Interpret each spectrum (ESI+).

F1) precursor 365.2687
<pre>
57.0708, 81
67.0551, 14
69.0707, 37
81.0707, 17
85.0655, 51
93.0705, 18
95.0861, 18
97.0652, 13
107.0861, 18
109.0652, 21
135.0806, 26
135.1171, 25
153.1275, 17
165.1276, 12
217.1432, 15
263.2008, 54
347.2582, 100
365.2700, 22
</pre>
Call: Ion formula C22H37O4+; adduct and structure open. Estimated probability 0.99. CE 27.5.
Peak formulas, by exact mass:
- 57.0708 = C4H9+
- 67.0551 = C5H7+
- 69.0707 = C5H9+
- 81.0707 = C6H9+
- 85.0655 = C5H9O+
- 93.0705 = C7H9+
- 95.0861 = C7H11+
- 97.0652 = C6H9O+
- 107.0861 = C8H11+
- 109.0652 = C7H9O+
- 135.0806 = C9H11O+
- 135.1171 = C10H15+
- 153.1275 = C10H17O+
- 165.1276 = C11H17O+
- 263.2008 = C17H27O2+ loss of C5H10O2
- 347.2582 = C22H35O3+ loss of H2O
- 365.2700 = C22H37O4+ (precursor)

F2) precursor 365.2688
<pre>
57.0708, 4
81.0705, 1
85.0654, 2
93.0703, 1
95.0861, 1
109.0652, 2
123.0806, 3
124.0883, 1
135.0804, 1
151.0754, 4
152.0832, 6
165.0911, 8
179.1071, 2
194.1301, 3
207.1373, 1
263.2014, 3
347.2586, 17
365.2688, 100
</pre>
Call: Likely formula C22H36O4 ([M+H]+, ion C22H37O4+). Estimated probability 0.99. CE 27.5.
Peak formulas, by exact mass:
- 57.0708 = C4H9+
- 81.0705 = C6H9+
- 85.0654 = C5H9O+
- 93.0703 = C7H9+
- 95.0861 = C7H11+
- 109.0652 = C7H9O+
- 123.0806 = C8H11O+
- 135.0804 = C9H11O+
- 151.0754 = C9H11O2+
- 152.0832 = C9H12O2+•
- 165.0911 = C10H13O2+
- 179.1071 = C11H15O2+ loss of C11H22O2
- 194.1301 = C12H18O2+•
- 263.2014 = C17H27O2+ loss of C5H10O2
- 347.2586 = C22H35O3+ loss of H2O
- 365.2688 = C22H37O4+ (precursor)

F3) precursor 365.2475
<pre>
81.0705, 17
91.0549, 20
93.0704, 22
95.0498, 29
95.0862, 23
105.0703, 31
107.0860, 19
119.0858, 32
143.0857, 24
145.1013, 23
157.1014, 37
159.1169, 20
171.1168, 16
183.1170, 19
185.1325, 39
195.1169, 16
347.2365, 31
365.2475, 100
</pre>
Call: Ion formula C25H33O2+; adduct and structure open. Estimated probability 1.00. CE 27.5.
Peak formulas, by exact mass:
- 81.0705 = C6H9+
- 91.0549 = C7H7+
- 93.0704 = C7H9+
- 95.0498 = C6H7O+
- 95.0862 = C7H11+
- 105.0703 = C8H9+
- 107.0860 = C8H11+
- 119.0858 = C9H11+
- 143.0857 = C11H11+
- 145.1013 = C11H13+
- 157.1014 = C12H13+
- 159.1169 = C12H15+
- 171.1168 = C13H15+ loss of C12H18O2
- 183.1170 = C14H15+ loss of C11H18O2
- 185.1325 = C14H17+ loss of C11H16O2
- 195.1169 = C15H15+ loss of C10H18O2
- 365.2475 = C25H33O2+ (precursor)

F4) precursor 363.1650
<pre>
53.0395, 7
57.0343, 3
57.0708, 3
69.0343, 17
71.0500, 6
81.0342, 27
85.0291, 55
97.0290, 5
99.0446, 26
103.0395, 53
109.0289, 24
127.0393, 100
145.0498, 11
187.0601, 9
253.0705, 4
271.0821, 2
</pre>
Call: Ion formula C16H27O9+; adduct and structure open. Estimated probability 1.00. CE 27.5.
Peak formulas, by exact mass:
- 53.0395 = C4H5+
- 69.0343 = C4H5O+
- 71.0500 = C4H7O+
- 81.0342 = C5H5O+
- 85.0291 = C4H5O2+
- 97.0290 = C5H5O2+
- 99.0446 = C5H7O2+
- 103.0395 = C4H7O3+
- 109.0289 = C6H5O2+
- 127.0393 = C6H7O3+
- 145.0498 = C6H9O4+
- 187.0601 = C8H11O5+ loss of C8H16O4

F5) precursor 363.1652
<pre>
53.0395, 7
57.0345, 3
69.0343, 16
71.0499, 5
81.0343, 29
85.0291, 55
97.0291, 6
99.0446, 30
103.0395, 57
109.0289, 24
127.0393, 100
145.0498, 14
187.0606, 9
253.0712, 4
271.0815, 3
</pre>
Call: Ion formula C16H27O9+; adduct and structure open. Estimated probability 1.00. CE 27.5.
Peak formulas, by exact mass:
- 53.0395 = C4H5+
- 69.0343 = C4H5O+
- 71.0499 = C4H7O+
- 81.0343 = C5H5O+
- 85.0291 = C4H5O2+
- 97.0291 = C5H5O2+
- 99.0446 = C5H7O2+
- 103.0395 = C4H7O3+
- 109.0289 = C6H5O2+
- 127.0393 = C6H7O3+
- 145.0498 = C6H9O4+
- 187.0606 = C8H11O5+ loss of C8H16O4

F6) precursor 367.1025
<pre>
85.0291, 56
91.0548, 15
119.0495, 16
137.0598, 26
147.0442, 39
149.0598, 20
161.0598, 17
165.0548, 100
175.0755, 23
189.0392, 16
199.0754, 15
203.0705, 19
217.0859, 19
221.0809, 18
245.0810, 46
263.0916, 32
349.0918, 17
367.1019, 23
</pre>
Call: Ion formula C17H19O9+; adduct and structure open. Estimated probability 0.99. CE 27.5.
Peak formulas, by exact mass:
- 85.0291 = C4H5O2+
- 91.0548 = C7H7+
- 119.0495 = C8H7O+
- 137.0598 = C8H9O2+
- 147.0442 = C9H7O2+
- 149.0598 = C9H9O2+
- 161.0598 = C10H9O2+
- 165.0548 = C9H9O3+
- 175.0755 = C11H11O2+ loss of C6H8O7
- 189.0392 = C7H9O6+ loss of C10H10O3
- 199.0754 = C13H11O2+ loss of C4H8O7
- 203.0705 = C12H11O3+ loss of C5H8O6
- 217.0859 = C13H13O3+ loss of C4H6O6
- 221.0809 = C12H13O4+ loss of C5H6O5
- 245.0810 = C14H13O4+ loss of C3H6O5
- 263.0916 = C14H15O5+ loss of C3H4O4
- 367.1019 = C17H19O9+ (precursor)

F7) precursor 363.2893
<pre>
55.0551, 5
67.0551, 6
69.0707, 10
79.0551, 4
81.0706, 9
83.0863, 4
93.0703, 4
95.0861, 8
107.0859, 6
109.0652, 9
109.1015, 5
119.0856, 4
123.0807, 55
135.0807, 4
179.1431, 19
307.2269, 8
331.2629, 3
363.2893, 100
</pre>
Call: Level 3: related to FA 20:3, with +C3H4O (+56.0262 Da). That gives C23H38O3 ([M+H]+). The scaffold is a hypothesis. CE 27.5.
Peak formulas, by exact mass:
- 55.0551 = C4H7+
- 67.0551 = C5H7+
- 69.0707 = C5H9+
- 79.0551 = C6H7+
- 81.0706 = C6H9+
- 83.0863 = C6H11+
- 93.0703 = C7H9+
- 95.0861 = C7H11+
- 107.0859 = C8H11+
- 109.0652 = C7H9O+
- 109.1015 = C8H13+
- 119.0856 = C9H11+
- 123.0807 = C8H11O+
- 135.0807 = C9H11O+
- 179.1431 = C12H19O+ loss of C11H20O2
- 363.2893 = C23H39O3+ (precursor)

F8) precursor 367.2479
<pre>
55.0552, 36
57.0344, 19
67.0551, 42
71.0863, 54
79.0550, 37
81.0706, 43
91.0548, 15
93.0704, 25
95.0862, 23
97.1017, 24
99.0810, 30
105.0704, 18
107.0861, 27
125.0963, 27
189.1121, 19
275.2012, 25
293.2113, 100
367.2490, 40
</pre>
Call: Ion formula C21H35O5+; adduct and structure open. Estimated probability 0.96. CE 27.5.
Peak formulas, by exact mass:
- 55.0552 = C4H7+
- 57.0344 = C3H5O+
- 67.0551 = C5H7+
- 71.0863 = C5H11+
- 79.0550 = C6H7+
- 81.0706 = C6H9+
- 91.0548 = C7H7+
- 93.0704 = C7H9+
- 95.0862 = C7H11+
- 97.1017 = C7H13+
- 99.0810 = C6H11O+
- 105.0704 = C8H9+
- 107.0861 = C8H11+
- 125.0963 = C8H13O+
- 189.1121 = C9H17O4+ loss of C12H18O
- 275.2012 = C18H27O2+ loss of C3H8O3
- 293.2113 = C18H29O3+ loss of C3H6O2
- 367.2490 = C21H35O5+ (precursor)

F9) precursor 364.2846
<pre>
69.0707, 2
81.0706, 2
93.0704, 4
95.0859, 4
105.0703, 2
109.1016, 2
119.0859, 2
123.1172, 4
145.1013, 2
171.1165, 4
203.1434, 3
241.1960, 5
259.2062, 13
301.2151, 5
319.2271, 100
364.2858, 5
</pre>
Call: Ion formula C22H38NO3+; adduct and structure open. Estimated probability 0.96. CE 27.5.
Peak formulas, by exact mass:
- 93.0704 = C7H9+
- 95.0859 = C7H11+
- 123.1172 = C9H15+
- 259.2062 = C18H27O+ loss of C4H11NO2
- 319.2271 = C20H31O3+ loss of C2H7N
- 364.2858 = C22H38NO3+ (precursor)

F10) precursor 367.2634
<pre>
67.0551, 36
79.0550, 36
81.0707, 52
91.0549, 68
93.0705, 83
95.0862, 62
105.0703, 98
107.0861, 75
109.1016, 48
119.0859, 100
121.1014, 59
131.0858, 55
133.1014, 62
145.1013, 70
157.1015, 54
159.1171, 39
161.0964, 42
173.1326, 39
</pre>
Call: Ion formula C25H35O2+; adduct and structure open. Estimated probability 0.99. CE 27.5.
Peak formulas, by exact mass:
- 67.0551 = C5H7+
- 79.0550 = C6H7+
- 81.0707 = C6H9+
- 91.0549 = C7H7+
- 93.0705 = C7H9+
- 95.0862 = C7H11+
- 105.0703 = C8H9+
- 107.0861 = C8H11+
- 109.1016 = C8H13+
- 119.0859 = C9H11+
- 121.1014 = C9H13+
- 131.0858 = C10H11+
- 133.1014 = C10H13+
- 145.1013 = C11H13+
- 157.1015 = C12H13+
- 159.1171 = C12H15+
- 161.0964 = C11H13O+
- 173.1326 = C13H17+ loss of C12H18O2

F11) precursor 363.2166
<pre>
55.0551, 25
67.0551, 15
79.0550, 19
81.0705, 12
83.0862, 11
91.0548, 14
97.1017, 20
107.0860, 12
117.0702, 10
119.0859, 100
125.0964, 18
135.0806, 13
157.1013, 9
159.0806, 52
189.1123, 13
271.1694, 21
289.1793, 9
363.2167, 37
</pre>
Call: Ion formula C21H31O5+; adduct and structure open. Estimated probability 1.00. CE 27.5.
Peak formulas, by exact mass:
- 55.0551 = C4H7+
- 67.0551 = C5H7+
- 79.0550 = C6H7+
- 81.0705 = C6H9+
- 83.0862 = C6H11+
- 91.0548 = C7H7+
- 97.1017 = C7H13+
- 107.0860 = C8H11+
- 117.0702 = C9H9+
- 119.0859 = C9H11+
- 125.0964 = C8H13O+
- 135.0806 = C9H11O+
- 157.1013 = C12H13+
- 159.0806 = C11H11O+
- 189.1123 = C9H17O4+ loss of C12H14O
- 271.1694 = C18H23O2+ loss of C3H8O3
- 363.2167 = C21H31O5+ (precursor)

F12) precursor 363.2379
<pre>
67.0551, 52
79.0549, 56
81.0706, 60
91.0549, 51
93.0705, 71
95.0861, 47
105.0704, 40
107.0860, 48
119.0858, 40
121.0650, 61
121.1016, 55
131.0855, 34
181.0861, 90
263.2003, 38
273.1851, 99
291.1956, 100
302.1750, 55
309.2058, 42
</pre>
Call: Likely formula C18H34O7 ([M+H]+, ion C18H35O7+). Estimated probability 0.93. CE 27.5.
Peak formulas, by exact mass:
- 67.0551 = C5H7+
- 79.0549 = C6H7+
- 81.0706 = C6H9+
- 91.0549 = C7H7+
- 93.0705 = C7H9+
- 95.0861 = C7H11+
- 105.0704 = C8H9+
- 107.0860 = C8H11+
- 119.0858 = C9H11+
- 121.0650 = C8H9O+
- 121.1016 = C9H13+
- 131.0855 = C10H11+
- 181.0861 = C10H13O3+ loss of C8H22O4
- 273.1851 = C18H25O2+ loss of H10O5
- 291.1956 = C18H27O3+ loss of H8O4

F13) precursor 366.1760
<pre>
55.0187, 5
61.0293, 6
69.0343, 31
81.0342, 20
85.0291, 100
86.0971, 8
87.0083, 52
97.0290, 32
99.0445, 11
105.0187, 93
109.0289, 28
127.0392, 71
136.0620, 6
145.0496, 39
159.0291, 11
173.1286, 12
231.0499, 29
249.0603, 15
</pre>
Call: Likely formula C15H24O9 ([M+NH4]+, ion C15H28NO9+). Estimated probability 0.99. CE 27.5.
Peak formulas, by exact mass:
- 55.0187 = C3H3O+
- 61.0293 = C2H5O2+
- 69.0343 = C4H5O+
- 81.0342 = C5H5O+
- 85.0291 = C4H5O2+
- 87.0083 = C3H3O3+
- 97.0290 = C5H5O2+
- 99.0445 = C5H7O2+
- 105.0187 = C3H5O4+
- 109.0289 = C6H5O2+
- 127.0392 = C6H7O3+
- 145.0496 = C6H9O4+
- 159.0291 = C6H7O5+
Ranked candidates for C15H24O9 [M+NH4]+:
- CCC=CCCOC1OC(COC(=O)CC(=O)O)C(O)C(O)C1O (43%)
- something else (57%)

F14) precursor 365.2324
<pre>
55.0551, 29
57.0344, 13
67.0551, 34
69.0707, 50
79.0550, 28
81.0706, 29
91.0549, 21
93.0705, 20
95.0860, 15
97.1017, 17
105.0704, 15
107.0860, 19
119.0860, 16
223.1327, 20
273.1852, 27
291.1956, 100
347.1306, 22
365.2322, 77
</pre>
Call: Ion formula C21H33O5+; adduct and structure open. Estimated probability 0.99. CE 27.5.
Peak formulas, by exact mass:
- 55.0551 = C4H7+
- 57.0344 = C3H5O+
- 67.0551 = C5H7+
- 69.0707 = C5H9+
- 79.0550 = C6H7+
- 81.0706 = C6H9+
- 91.0549 = C7H7+
- 93.0705 = C7H9+
- 95.0860 = C7H11+
- 97.1017 = C7H13+
- 105.0704 = C8H9+
- 107.0860 = C8H11+
- 119.0860 = C9H11+
- 223.1327 = C13H19O3+ loss of C8H14O2
- 273.1852 = C18H25O2+ loss of C3H8O3
- 291.1956 = C18H27O3+ loss of C3H6O2
- 365.2322 = C21H33O5+ (precursor)

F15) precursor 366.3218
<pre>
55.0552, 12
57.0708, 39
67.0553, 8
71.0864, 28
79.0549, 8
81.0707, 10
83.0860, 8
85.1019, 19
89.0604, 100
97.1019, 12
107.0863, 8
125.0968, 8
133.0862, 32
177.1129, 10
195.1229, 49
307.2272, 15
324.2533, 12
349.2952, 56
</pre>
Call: Likely formula C19H40O5 ([M+NH4]+, ion C19H44NO5+). Class: Organooxygen compounds. Estimated probability 0.95. CE 27.5.
Peak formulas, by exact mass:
- 55.0552 = C4H7+
- 57.0708 = C4H9+
- 67.0553 = C5H7+
- 71.0864 = C5H11+
- 79.0549 = C6H7+
- 81.0707 = C6H9+
- 83.0860 = C6H11+
- 85.1019 = C6H13+
- 97.1019 = C7H13+
- 107.0863 = C8H11+
- 125.0968 = C8H13O+
- 195.1229 = C8H19O5+ loss of C11H25N
- 349.2952 = C19H41O5+ loss of NH3
Ranked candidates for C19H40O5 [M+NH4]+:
- 2-[2-[2-(2-undecoxyethoxy)ethoxy]ethoxy]ethanol, CCCCCCCCCCCOCCOCCOCCOCCO (50%)
- 2-[2-[2-[2-(9-methyldecoxy)ethoxy]ethoxy]ethoxy]ethanol, CC(C)CCCCCCCCOCCOCCOCCOCCO (4%)
- something else (46%)

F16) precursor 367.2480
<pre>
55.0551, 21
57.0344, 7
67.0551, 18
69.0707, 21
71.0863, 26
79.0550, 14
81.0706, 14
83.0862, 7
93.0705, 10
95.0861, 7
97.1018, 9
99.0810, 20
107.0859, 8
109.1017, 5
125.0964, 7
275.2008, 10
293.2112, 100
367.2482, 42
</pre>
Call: Ion formula C21H35O5+; adduct and structure open. Estimated probability 0.96. CE 27.5.
Peak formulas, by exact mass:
- 55.0551 = C4H7+
- 57.0344 = C3H5O+
- 67.0551 = C5H7+
- 69.0707 = C5H9+
- 71.0863 = C5H11+
- 79.0550 = C6H7+
- 81.0706 = C6H9+
- 83.0862 = C6H11+
- 93.0705 = C7H9+
- 95.0861 = C7H11+
- 97.1018 = C7H13+
- 99.0810 = C6H11O+
- 107.0859 = C8H11+
- 109.1017 = C8H13+
- 125.0964 = C8H13O+
- 275.2008 = C18H27O2+ loss of C3H8O3
- 293.2112 = C18H29O3+ loss of C3H6O2
- 367.2482 = C21H35O5+ (precursor)

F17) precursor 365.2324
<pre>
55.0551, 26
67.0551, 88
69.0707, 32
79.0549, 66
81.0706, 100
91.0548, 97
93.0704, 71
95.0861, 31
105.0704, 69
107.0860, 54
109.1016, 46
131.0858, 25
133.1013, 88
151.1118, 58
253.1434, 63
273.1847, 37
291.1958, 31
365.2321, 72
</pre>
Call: Ion formula C21H33O5+; adduct and structure open. Estimated probability 1.00. CE 27.5.
Peak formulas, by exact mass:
- 55.0551 = C4H7+
- 67.0551 = C5H7+
- 69.0707 = C5H9+
- 79.0549 = C6H7+
- 81.0706 = C6H9+
- 91.0548 = C7H7+
- 93.0704 = C7H9+
- 95.0861 = C7H11+
- 105.0704 = C8H9+
- 107.0860 = C8H11+
- 109.1016 = C8H13+
- 131.0858 = C10H11+
- 133.1013 = C10H13+
- 151.1118 = C10H15O+
- 253.1434 = C14H21O4+ loss of C7H12O
- 291.1958 = C18H27O3+ loss of C3H6O2
- 365.2321 = C21H33O5+ (precursor)

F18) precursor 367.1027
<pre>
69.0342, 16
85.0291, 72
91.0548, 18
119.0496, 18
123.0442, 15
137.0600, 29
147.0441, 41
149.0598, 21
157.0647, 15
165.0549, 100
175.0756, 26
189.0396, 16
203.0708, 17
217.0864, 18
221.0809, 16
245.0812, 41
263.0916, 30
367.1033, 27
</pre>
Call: Ion formula C17H19O9+; adduct and structure open. Estimated probability 0.99. CE 27.5.
Peak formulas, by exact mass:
- 69.0342 = C4H5O+
- 85.0291 = C4H5O2+
- 91.0548 = C7H7+
- 119.0496 = C8H7O+
- 123.0442 = C7H7O2+
- 137.0600 = C8H9O2+
- 147.0441 = C9H7O2+
- 149.0598 = C9H9O2+
- 157.0647 = C11H9O+
- 165.0549 = C9H9O3+
- 175.0756 = C11H11O2+ loss of C6H8O7
- 189.0396 = C7H9O6+ loss of C10H10O3
- 203.0708 = C12H11O3+ loss of C5H8O6
- 217.0864 = C13H13O3+ loss of C4H6O6
- 221.0809 = C12H13O4+ loss of C5H6O5
- 245.0812 = C14H13O4+ loss of C3H6O5
- 263.0916 = C14H15O5+ loss of C3H4O4
- 367.1033 = C17H19O9+ (precursor)

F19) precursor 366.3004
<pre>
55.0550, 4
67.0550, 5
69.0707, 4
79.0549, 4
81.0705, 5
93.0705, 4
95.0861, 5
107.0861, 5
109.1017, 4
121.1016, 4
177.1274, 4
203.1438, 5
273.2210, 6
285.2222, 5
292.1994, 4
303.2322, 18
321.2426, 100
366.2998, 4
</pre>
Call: Ion formula C22H40NO3+; adduct and structure open. Estimated probability 0.98. CE 27.5.
Peak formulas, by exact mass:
- 55.0550 = C4H7+
- 67.0550 = C5H7+
- 69.0707 = C5H9+
- 81.0705 = C6H9+
- 95.0861 = C7H11+
- 107.0861 = C8H11+
- 109.1017 = C8H13+
- 121.1016 = C9H13+
- 285.2222 = C20H29O+ loss of C2H11NO2
- 303.2322 = C20H31O2+ loss of C2H9NO
- 321.2426 = C20H33O3+ loss of C2H7N
- 366.2998 = C22H40NO3+ (precursor)

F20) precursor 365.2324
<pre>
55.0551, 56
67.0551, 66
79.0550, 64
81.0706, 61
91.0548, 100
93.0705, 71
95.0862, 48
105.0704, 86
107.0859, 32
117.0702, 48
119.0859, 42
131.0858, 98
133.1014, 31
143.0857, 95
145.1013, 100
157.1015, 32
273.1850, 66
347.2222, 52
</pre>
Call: Level 3: related to the [M+H]+ ion of 4-acetyloxy-8-(3-oxo-2-pent-2-enylcyclopenten-1-yl)octanoic acid, CCC=CCC1=C(CCCCC(CCC(=O)O)OC(C)=O)CCC1=O, with +CH2 (+14.0157 Da). That gives C21H32O5 ([M+H]+). Probably one more CH2 (methylated form or homolog); the site is not known. The formula is firmer than the structure. CE 27.5.
Peak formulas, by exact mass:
- 55.0551 = C4H7+
- 67.0551 = C5H7+
- 79.0550 = C6H7+
- 81.0706 = C6H9+
- 91.0548 = C7H7+
- 93.0705 = C7H9+
- 95.0862 = C7H11+
- 105.0704 = C8H9+
- 107.0859 = C8H11+
- 117.0702 = C9H9+
- 119.0859 = C9H11+
- 131.0858 = C10H11+
- 133.1014 = C10H13+
- 143.0857 = C11H11+
- 145.1013 = C11H13+
- 157.1015 = C12H13+

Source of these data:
Study organism: Canna indica
MS platform: Q Exactive
Data set: Reference metabolome of Canna indica, several tissues, redundant spectra removed
